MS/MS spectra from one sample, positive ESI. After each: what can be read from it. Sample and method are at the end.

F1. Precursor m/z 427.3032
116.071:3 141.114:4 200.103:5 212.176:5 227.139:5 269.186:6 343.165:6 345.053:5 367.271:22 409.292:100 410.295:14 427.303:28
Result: The ion is C20H39N6O4+. Retention 2.7 min.
Peak assignments: m/z 427.303 C20H39N6O4+ (precursor) | m/z 409.292 C20H37N6O3+ | m/z 367.271 C19H35N4O3+ | m/z 269.186 C14H25N2O3+ | m/z 227.139 C11H19N2O3+ | m/z 212.176 C11H22N3O+ | m/z 200.103 C8H14N3O3+ | m/z 141.114 C6H13N4+

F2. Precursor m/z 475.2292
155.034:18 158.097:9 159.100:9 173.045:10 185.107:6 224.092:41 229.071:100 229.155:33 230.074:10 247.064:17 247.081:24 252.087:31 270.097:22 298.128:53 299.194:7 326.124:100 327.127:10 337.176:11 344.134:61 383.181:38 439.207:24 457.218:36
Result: Ion C21H35N2O10+, likely [M+H]+ of C21H34N2O10; structure open. Retention 3.0 min.
Peak assignments: m/z 457.218 C21H33N2O9+ | m/z 439.207 C21H31N2O8+ | m/z 383.181 C18H27N2O7+ | m/z 344.134 C15H22NO8+ | m/z 337.176 C17H25N2O5+ | m/z 326.124 C15H20NO7+ | m/z 298.128 C14H20NO6+ | m/z 270.097 C12H16NO6+ | m/z 252.087 C12H14NO5+ | m/z 247.081 C10H15O7+ | m/z 247.064 C16H9NO2+• | m/z 229.155 C11H21N2O3+ | m/z 229.071 C10H13O6+ | m/z 224.092 C11H14NO4+ | m/z 185.107 C12H13N2+ | m/z 173.045 C7H9O5+ | m/z 158.097 C11H12N+ | m/z 155.034 C7H7O4+

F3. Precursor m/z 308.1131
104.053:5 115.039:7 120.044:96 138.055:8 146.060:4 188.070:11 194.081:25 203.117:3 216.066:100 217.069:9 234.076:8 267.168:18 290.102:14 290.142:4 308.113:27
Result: Ion C15H18NO6+, likely [M+H]+ of C15H17NO6; structure open. Retention 3.1 min.
Peak assignments: m/z 308.113 C15H18NO6+ (precursor) | m/z 290.102 C15H16NO5+ | m/z 234.076 C12H12NO4+ | m/z 216.066 C12H10NO3+ | m/z 194.081 C10H12NO3+ | m/z 188.070 C11H10NO2+ | m/z 138.055 C7H8NO2+ | m/z 120.044 C7H6NO+ | m/z 115.039 C5H7O3+

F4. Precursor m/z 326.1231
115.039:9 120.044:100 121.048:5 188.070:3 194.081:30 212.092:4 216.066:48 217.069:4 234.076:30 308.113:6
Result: Ion C15H20NO7+, likely [M+H]+ of C15H19NO7; structure open. Retention 3.1 min.
Peak assignments: m/z 308.113 C15H18NO6+ | m/z 234.076 C12H12NO4+ | m/z 216.066 C12H10NO3+ | m/z 212.092 C10H14NO4+ | m/z 194.081 C10H12NO3+ | m/z 120.044 C7H6NO+ | m/z 115.039 C5H7O3+
Candidates for C15H19NO7 [M+H]+, with the chance of each: O=C(O)CCCC(=O)Nc1ccccc1C(=O)OCC(O)CO (in silico) (0.21) | other (0.79)

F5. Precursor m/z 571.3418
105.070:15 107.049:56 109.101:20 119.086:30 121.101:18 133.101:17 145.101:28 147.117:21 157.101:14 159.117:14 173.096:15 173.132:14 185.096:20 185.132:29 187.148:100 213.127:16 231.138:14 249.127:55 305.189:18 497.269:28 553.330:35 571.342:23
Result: Best ion formula, uncertain: C37H47O5+. Retention 6.2 min.
Peak assignments: m/z 571.342 C37H47O5+ (precursor) | m/z 553.330 C37H45O4+ | m/z 497.269 C33H37O4+ | m/z 305.189 C22H25O+ | m/z 249.127 C18H17O+ | m/z 231.138 C15H19O2+ | m/z 213.127 C15H17O+ | m/z 187.148 C14H19+ | m/z 185.132 C14H17+ | m/z 185.096 C13H13O+ | m/z 173.132 C13H17+ | m/z 173.096 C12H13O+ | m/z 159.117 C12H15+ | m/z 157.101 C12H13+ | m/z 147.117 C11H15+ | m/z 145.101 C11H13+ | m/z 133.101 C10H13+ | m/z 121.101 C9H13+ | m/z 119.086 C9H11+ | m/z 109.101 C8H13+ | m/z 107.049 C7H7O+ | m/z 105.070 C8H9+

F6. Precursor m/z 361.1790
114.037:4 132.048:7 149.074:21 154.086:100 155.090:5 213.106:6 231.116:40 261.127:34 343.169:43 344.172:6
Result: Ion C16H29N2O5S+, likely [M+H]+ of C16H28N2O5S; structure open. Retention 3.8 min.
Peak assignments: m/z 343.169 C16H27N2O4S+ | m/z 261.127 C11H21N2O3S+ | m/z 231.116 C10H19N2O2S+ | m/z 213.106 C10H17N2OS+ | m/z 154.086 C8H12NO2+ | m/z 149.074 C5H13N2OS+ | m/z 132.048 C5H10NOS+

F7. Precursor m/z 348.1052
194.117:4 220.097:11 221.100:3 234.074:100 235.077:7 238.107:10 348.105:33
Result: Ion C15H19NNaO7+, likely [M+Na]+ of C15H19NO7; structure open. Another ion of the same compound would help confirm this. Retention 3.0 min.
Peak assignments: m/z 348.105 C15H19NNaO7+ (precursor) | m/z 238.107 C12H16NO4+ | m/z 234.074 C10H13NNaO4+ | m/z 220.097 C12H14NO3+ | m/z 194.117 C11H16NO2+

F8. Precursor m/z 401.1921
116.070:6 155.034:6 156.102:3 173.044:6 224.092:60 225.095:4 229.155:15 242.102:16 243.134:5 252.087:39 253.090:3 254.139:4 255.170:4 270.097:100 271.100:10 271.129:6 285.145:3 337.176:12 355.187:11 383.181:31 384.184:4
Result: Ion C18H29N2O8+, likely [M+H]+ of C18H28N2O8; structure open. Retention 3.1 min.
Peak assignments: m/z 383.181 C18H27N2O7+ | m/z 355.187 C17H27N2O6+ | m/z 337.176 C17H25N2O5+ | m/z 271.129 C12H19N2O5+ | m/z 270.097 C12H16NO6+ | m/z 252.087 C12H14NO5+ | m/z 243.134 C11H19N2O4+ | m/z 242.102 C11H16NO5+ | m/z 229.155 C11H21N2O3+ | m/z 224.092 C11H14NO4+ | m/z 173.044 C7H9O5+ | m/z 155.034 C7H7O4+ | m/z 116.070 C5H10NO2+

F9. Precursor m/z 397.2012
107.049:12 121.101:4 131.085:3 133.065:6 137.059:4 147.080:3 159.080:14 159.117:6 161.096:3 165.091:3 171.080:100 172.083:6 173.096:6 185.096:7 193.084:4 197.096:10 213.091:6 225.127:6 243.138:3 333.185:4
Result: Level 4: C24H29O5+. Retention 5.5 min.
Peak assignments: m/z 333.185 C23H25O2+ | m/z 225.127 C16H17O+ | m/z 213.091 C14H13O2+ | m/z 197.096 C14H13O+ | m/z 185.096 C13H13O+ | m/z 173.096 C12H13O+ | m/z 171.080 C12H11O+ | m/z 159.117 C12H15+ | m/z 159.080 C11H11O+ | m/z 133.065 C9H9O+ | m/z 121.101 C9H13+ | m/z 107.049 C7H7O+

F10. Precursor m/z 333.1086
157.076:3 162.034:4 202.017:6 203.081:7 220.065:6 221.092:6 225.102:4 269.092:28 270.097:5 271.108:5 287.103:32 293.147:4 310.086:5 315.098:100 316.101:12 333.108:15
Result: Ion C16H17N2O6+, likely [M+H]+ of C16H16N2O6; structure open. Retention 2.7 min.
Peak assignments: m/z 333.108 C16H17N2O6+ (precursor) | m/z 315.098 C16H15N2O5+ | m/z 287.103 C15H15N2O4+ | m/z 271.108 C15H15N2O3+ | m/z 269.092 C15H13N2O3+ | m/z 225.102 C14H13N2O+ | m/z 221.092 C11H13N2O3+ | m/z 203.081 C11H11N2O2+
Candidates for C16H16N2O6 [M+H]+, with the chance of each: O=C(O)CCC(=O)C(=O)NC(Cc1c[nH]c2ccccc12)C(=O)O (in silico) (0.07) | O=C(O)CCC1(C(=O)O)NC(C(=O)O)Cc2c1[nH]c1ccccc21 (0.04) | other (0.89)

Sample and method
Sample origin: Actinobacteria bacterium OV450
MS platform: Q Exactive
Extract: methanol-water (1:1)
Method: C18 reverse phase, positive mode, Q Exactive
Material: culture supernatant
Medium: R2A
Strain: Actinobacteria bacterium OV450
Data set: Populus trees 153 microbial isolates
Accession: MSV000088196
